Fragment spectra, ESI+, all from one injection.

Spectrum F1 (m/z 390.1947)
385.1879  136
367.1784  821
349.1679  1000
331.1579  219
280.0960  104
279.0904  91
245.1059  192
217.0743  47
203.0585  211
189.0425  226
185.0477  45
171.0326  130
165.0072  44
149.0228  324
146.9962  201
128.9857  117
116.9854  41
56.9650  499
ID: No annotation. Collision energy 27.5.

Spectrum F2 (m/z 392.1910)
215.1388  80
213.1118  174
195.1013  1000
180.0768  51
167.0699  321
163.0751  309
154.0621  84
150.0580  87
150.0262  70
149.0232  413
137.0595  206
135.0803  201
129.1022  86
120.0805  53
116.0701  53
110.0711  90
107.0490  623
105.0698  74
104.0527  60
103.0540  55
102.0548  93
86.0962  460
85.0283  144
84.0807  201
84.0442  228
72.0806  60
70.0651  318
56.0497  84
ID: The ion is C17H30NO9+. Collision energy 27.5.
Peaks: 213.1118 C11H17O4+ (loss of C6H13NO5); 195.1013 C11H15O3+ (loss of C6H15NO6); 167.0699 C9H11O3+; 163.0751 C10H11O2+; 149.0232 C8H5O3+; 137.0595 C8H9O2+; 135.0803 C9H11O+; 107.0490 C7H7O+; 105.0698 C8H9+; 103.0540 C8H7+; 85.0283 C4H5O2+

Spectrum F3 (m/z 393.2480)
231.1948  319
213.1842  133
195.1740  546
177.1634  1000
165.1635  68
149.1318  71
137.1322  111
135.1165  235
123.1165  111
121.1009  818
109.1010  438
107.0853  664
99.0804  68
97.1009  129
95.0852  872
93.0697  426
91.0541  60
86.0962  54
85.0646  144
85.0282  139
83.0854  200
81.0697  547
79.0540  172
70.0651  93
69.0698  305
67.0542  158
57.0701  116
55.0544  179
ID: Likely formula C19H36O8 ([M+H]+, ion C19H37O8+). Collision energy 27.5.
Peaks: 231.1948 C13H27O3+ (loss of C6H10O5); 213.1842 C13H25O2+ (loss of C6H12O6); 195.1740 C13H23O+ (loss of C6H14O7); 177.1634 C13H21+; 165.1635 C12H21+; 149.1318 C11H17+; 137.1322 C10H17+; 135.1165 C10H15+; 123.1165 C9H15+; 121.1009 C9H13+; 109.1010 C8H13+; 107.0853 C8H11+; 99.0804 C6H11O+; 97.1009 C7H13+; 95.0852 C7H11+; 93.0697 C7H9+; 91.0541 C7H7+; 85.0646 C5H9O+; 85.0282 C4H5O2+; 83.0854 C6H11+; 81.0697 C6H9+; 79.0540 C6H7+; 69.0698 C5H9+; 67.0542 C5H7+; 57.0701 C4H9+; 55.0544 C4H7+

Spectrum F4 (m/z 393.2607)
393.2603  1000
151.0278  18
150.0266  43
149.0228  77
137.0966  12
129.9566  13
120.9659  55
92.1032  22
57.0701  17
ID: Unknown. Collision energy 27.5.

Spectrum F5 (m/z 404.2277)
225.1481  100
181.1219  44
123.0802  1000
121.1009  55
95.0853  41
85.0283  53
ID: Likely formula C19H30O8 ([M+NH4]+, ion C19H34NO8+). Collision energy 27.5.
Possible structures for C19H30O8 [M+NH4]+ (probability): CC1=CC(=O)CC(C)(C)C1C1OC1C(C)OC1OC(CO)C(O)C(O)C1O (in silico) (0.07); CC(=O)CCC1=C(C)C(=O)C(OC2OC(CO)C(O)C(O)C2O)CC1(C)C (0.06); something else (0.87)
Peaks: 225.1481 C13H21O3+ (loss of C6H13NO5); 181.1219 C11H17O2+; 123.0802 C8H11O+; 121.1009 C9H13+; 95.0853 C7H11+; 85.0283 C4H5O2+

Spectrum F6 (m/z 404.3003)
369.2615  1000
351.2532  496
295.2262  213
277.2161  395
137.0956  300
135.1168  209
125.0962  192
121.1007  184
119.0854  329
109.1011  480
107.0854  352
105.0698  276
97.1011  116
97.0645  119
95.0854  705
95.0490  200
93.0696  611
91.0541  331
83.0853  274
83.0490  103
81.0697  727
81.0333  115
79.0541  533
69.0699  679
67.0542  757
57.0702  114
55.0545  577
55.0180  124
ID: Likely formula C21H38O6 ([M+NH4]+, ion C21H42NO6+). Collision energy 27.5.
Peaks: 369.2615 C21H37O5+ (loss of H2O + NH3); 351.2532 C21H35O4+ (loss of 2 H2O + NH3); 295.2262 C18H31O3+ (loss of C3H11NO3); 277.2161 C18H29O2+ (loss of C3H13NO4); 137.0956 C9H13O+; 135.1168 C10H15+; 125.0962 C8H13O+; 121.1007 C9H13+; 119.0854 C9H11+; 109.1011 C8H13+; 107.0854 C8H11+; 105.0698 C8H9+; 97.1011 C7H13+; 97.0645 C6H9O+; 95.0854 C7H11+; 95.0490 C6H7O+; 93.0696 C7H9+; 91.0541 C7H7+; 83.0853 C6H11+; 83.0490 C5H7O+; 81.0697 C6H9+; 81.0333 C5H5O+; 79.0541 C6H7+; 69.0699 C5H9+; 67.0542 C5H7+; 57.0702 C4H9+; 55.0545 C4H7+; 55.0180 C3H3O+

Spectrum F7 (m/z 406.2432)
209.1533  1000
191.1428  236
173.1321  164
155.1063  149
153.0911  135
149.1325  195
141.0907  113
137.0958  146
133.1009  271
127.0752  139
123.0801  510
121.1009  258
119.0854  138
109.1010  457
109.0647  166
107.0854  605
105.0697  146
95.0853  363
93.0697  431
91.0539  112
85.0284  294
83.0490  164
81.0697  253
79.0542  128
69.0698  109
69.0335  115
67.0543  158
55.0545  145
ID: Formula only (level 4): ion C19H36NO8+; adduct uncertain. Collision energy 27.5.
Peaks: 209.1533 C13H21O2+ (loss of C6H15NO6); 191.1428 C13H19O+; 173.1321 C13H17+; 155.1063 C9H15O2+; 153.0911 C9H13O2+; 149.1325 C11H17+; 141.0907 C8H13O2+; 137.0958 C9H13O+; 133.1009 C10H13+; 127.0752 C7H11O2+; 123.0801 C8H11O+; 121.1009 C9H13+; 119.0854 C9H11+; 109.1010 C8H13+; 109.0647 C7H9O+; 107.0854 C8H11+; 105.0697 C8H9+; 95.0853 C7H11+; 93.0697 C7H9+; 91.0539 C7H7+; 85.0284 C4H5O2+; 83.0490 C5H7O+; 81.0697 C6H9+; 79.0542 C6H7+; 69.0698 C5H9+; 69.0335 C4H5O+; 67.0543 C5H7+; 55.0545 C4H7+

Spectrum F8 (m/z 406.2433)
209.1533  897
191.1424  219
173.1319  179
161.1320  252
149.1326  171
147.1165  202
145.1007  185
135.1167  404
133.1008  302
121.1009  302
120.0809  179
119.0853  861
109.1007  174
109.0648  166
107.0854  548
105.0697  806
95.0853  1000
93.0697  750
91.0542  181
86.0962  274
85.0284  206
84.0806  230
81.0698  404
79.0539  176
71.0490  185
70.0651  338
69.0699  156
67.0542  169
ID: The ion is C19H36NO8+. Class: Prenol lipids. Collision energy 27.5.
Peaks: 209.1533 C13H21O2+ (loss of C6H15NO6); 191.1424 C13H19O+; 173.1319 C13H17+; 161.1320 C12H17+; 149.1326 C11H17+; 147.1165 C11H15+; 145.1007 C11H13+; 135.1167 C10H15+; 133.1008 C10H13+; 121.1009 C9H13+; 119.0853 C9H11+; 109.1007 C8H13+; 109.0648 C7H9O+; 107.0854 C8H11+; 105.0697 C8H9+; 95.0853 C7H11+; 93.0697 C7H9+; 91.0542 C7H7+; 85.0284 C4H5O2+; 81.0698 C6H9+; 79.0539 C6H7+; 71.0490 C4H7O+; 69.0699 C5H9+; 67.0542 C5H7+

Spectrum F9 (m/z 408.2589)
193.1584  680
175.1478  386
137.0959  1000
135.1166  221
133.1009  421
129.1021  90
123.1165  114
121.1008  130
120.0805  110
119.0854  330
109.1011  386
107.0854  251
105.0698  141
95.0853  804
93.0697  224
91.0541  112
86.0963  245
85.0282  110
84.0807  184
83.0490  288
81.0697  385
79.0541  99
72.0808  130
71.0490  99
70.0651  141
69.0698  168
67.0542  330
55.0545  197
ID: The ion is C19H38NO8+. Collision energy 27.5.
Peaks: 193.1584 C13H21O+; 175.1478 C13H19+; 137.0959 C9H13O+; 135.1166 C10H15+; 133.1009 C10H13+; 123.1165 C9H15+; 121.1008 C9H13+; 119.0854 C9H11+; 109.1011 C8H13+; 107.0854 C8H11+; 105.0698 C8H9+; 95.0853 C7H11+; 93.0697 C7H9+; 91.0541 C7H7+; 85.0282 C4H5O2+; 83.0490 C5H7O+; 81.0697 C6H9+; 79.0541 C6H7+; 71.0490 C4H7O+; 69.0698 C5H9+; 67.0542 C5H7+; 55.0545 C4H7+

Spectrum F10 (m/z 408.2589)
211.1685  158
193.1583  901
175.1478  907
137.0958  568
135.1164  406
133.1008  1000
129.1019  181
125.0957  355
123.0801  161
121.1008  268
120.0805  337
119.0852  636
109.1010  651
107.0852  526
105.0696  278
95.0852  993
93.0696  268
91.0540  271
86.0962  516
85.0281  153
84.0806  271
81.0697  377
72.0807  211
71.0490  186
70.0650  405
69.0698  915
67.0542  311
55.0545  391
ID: The ion is C19H38NO8+. Class: Prenol lipids. Collision energy 27.5.
Peaks: 211.1685 C13H23O2+ (loss of C6H15NO6); 193.1583 C13H21O+; 175.1478 C13H19+; 137.0958 C9H13O+; 135.1164 C10H15+; 133.1008 C10H13+; 125.0957 C8H13O+; 123.0801 C8H11O+; 121.1008 C9H13+; 119.0852 C9H11+; 109.1010 C8H13+; 107.0852 C8H11+; 105.0696 C8H9+; 95.0852 C7H11+; 93.0696 C7H9+; 91.0540 C7H7+; 85.0281 C4H5O2+; 81.0697 C6H9+; 71.0490 C4H7O+; 69.0698 C5H9+; 67.0542 C5H7+; 55.0545 C4H7+

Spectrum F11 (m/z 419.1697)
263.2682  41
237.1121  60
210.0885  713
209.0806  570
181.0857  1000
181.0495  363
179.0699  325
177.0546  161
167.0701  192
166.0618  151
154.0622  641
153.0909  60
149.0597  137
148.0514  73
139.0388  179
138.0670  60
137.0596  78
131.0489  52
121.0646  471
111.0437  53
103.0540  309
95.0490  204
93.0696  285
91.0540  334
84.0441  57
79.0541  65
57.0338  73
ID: The ion is C22H27O8+. Collision energy 27.5.
Peaks: 237.1121 C13H17O4+ (loss of C9H10O4); 210.0885 C11H14O4+•; 209.0806 C11H13O4+; 181.0857 C10H13O3+; 181.0495 C9H9O4+; 179.0699 C10H11O3+; 177.0546 C10H9O3+; 167.0701 C9H11O3+; 166.0618 C9H10O3+•; 154.0622 C8H10O3+•; 153.0909 C9H13O2+; 149.0597 C9H9O2+; 139.0388 C7H7O3+; 137.0596 C8H9O2+; 131.0489 C9H7O+; 121.0646 C8H9O+; 111.0437 C6H7O2+; 103.0540 C8H7+; 95.0490 C6H7O+; 93.0696 C7H9+; 91.0540 C7H7+; 79.0541 C6H7+; 57.0338 C3H5O+

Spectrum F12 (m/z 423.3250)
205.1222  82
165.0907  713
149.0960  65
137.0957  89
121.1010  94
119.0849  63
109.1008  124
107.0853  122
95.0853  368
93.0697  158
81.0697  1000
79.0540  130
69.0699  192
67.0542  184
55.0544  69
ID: The ion is C29H43O2+. Class: Prenol lipids. Collision energy 27.5.
Possible structures (probability): Vatiquinone, CC(C)=CCCC(C)=CCCC(C)=CCCC(C)(O)CCC1=C(C)C(=O)C(C)=C(C)C1=O as [M+H-H2O]+ (0.30); CC(C)=CCCC(C)=CC=CC(C)=CCCC1(C)CCc2c(C)c(O)c(C)c(C)c2O1 as [M+H]+ (0.10); something else (0.60)
Peaks: 205.1222 C13H17O2+; 165.0907 C10H13O2+; 149.0960 C10H13O+; 137.0957 C9H13O+; 121.1010 C9H13+; 119.0849 C9H11+; 109.1008 C8H13+; 107.0853 C8H11+; 95.0853 C7H11+; 93.0697 C7H9+; 81.0697 C6H9+; 79.0540 C6H7+; 69.0699 C5H9+; 67.0542 C5H7+; 55.0544 C4H7+

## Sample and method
Source given for the study: Manihot esculenta
Instrument: Q Exactive
Title: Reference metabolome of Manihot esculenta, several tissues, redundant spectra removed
